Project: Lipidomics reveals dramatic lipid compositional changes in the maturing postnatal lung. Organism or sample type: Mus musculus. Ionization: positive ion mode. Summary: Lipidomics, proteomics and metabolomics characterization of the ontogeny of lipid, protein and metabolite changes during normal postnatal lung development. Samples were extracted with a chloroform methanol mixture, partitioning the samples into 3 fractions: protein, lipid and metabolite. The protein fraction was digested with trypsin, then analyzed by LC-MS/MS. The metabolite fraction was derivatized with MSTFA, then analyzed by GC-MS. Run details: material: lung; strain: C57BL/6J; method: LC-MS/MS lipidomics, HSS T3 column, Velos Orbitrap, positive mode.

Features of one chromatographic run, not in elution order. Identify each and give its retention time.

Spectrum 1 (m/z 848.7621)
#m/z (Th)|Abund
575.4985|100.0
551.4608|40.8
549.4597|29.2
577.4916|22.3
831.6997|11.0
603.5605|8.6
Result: C53H102NO6+; most likely C53H98O6 as [M+NH4]+. No structure assigned. Class: Glycerolipids. Estimated probability 0.99. Retention 3.0 min.
Annotated peaks: 551.4608 C34H63O5+ | 575.4985 C37H67O4+

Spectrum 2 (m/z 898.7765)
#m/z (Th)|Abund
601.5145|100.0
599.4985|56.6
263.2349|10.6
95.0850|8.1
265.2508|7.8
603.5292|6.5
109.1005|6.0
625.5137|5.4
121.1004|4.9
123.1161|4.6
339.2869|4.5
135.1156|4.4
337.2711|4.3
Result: The ion is C55H105NNaO6+. This ion alone may not settle the call. Estimated probability 0.98. Retention 3.0 min.
Annotated peaks: 95.0850 C7H11+ | 109.1005 C8H13+ | 121.1004 C9H13+ | 123.1161 C9H15+ | 135.1156 C10H15+ | 263.2349 C18H31O+ | 265.2508 C18H33O+ | 337.2711 C21H37O3+ | 339.2869 C21H39O3+ | 599.4985 C37H68NaO4+ | 625.5137 C39H70NaO4+

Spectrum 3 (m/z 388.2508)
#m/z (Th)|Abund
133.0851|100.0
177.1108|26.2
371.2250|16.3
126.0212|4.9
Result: [M+NH4]+ of C16H34O9: Octaethylene glycol, OCCOCCOCCOCCOCCOCCOCCOCCO. Class: Organooxygen compounds. Estimated probability 0.92. Retention 3.0 min.
Structure candidates for C16H34O9 [M+NH4]+, most likely first: Octaethylene glycol, OCCOCCOCCOCCOCCOCCOCCOCCO (0.92) | other (0.08)
Annotated peaks: 133.0851 C6H13O3+ | 177.1108 C8H17O4+ | 371.2250 C16H35O9+ (loss of NH3)

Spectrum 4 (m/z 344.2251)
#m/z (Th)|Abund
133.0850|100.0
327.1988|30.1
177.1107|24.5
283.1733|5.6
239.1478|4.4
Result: [M+NH4]+ of C14H30O8: heptaethylene glycol, OCCOCCOCCOCCOCCOCCOCCO. Class: Organooxygen compounds. Estimated probability 0.99. Retention 3.1 min.
Structure candidates for C14H30O8 [M+NH4]+, most likely first: heptaethylene glycol, OCCOCCOCCOCCOCCOCCOCCO (0.99) | other (0.01)
Annotated peaks: 133.0850 C6H13O3+ | 177.1107 C8H17O4+ (loss of C6H17NO4) | 239.1478 C10H23O6+ (loss of C4H11NO2) | 283.1733 C12H27O7+ (loss of C2H7NO) | 327.1988 C14H31O8+ (loss of NH3)

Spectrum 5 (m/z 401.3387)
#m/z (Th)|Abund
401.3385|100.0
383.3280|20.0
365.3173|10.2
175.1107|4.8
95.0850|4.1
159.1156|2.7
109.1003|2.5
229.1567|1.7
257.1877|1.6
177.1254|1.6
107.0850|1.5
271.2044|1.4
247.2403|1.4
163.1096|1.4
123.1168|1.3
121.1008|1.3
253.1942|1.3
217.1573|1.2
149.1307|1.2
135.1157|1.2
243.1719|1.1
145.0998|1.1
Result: The ion is C27H45O2+. Class: Steroids and steroid derivatives. Estimated probability 1.00. Retention 4.1 min.
Annotated peaks: 95.0850 C7H11+ | 107.0850 C8H11+ | 109.1003 C8H13+ | 121.1008 C9H13+ | 123.1168 C9H15+ | 135.1157 C10H15+ | 145.0998 C11H13+ | 149.1307 C11H17+ | 159.1156 C12H15+ | 163.1096 C11H15O+ | 175.1107 C12H15O+ | 177.1254 C12H17O+ | 217.1573 C15H21O+ (loss of C12H24O) | 229.1567 C16H21O+ (loss of C11H24O) | 243.1719 C17H23O+ (loss of C10H22O) | 247.2403 C18H31+ (loss of C9H14O2) | 257.1877 C18H25O+ (loss of C9H20O) | 271.2044 C19H27O+ (loss of C8H18O) | 365.3173 C27H41+ (loss of 2 H2O) | 383.3280 C27H43O+ (loss of H2O) | 401.3385 precursor
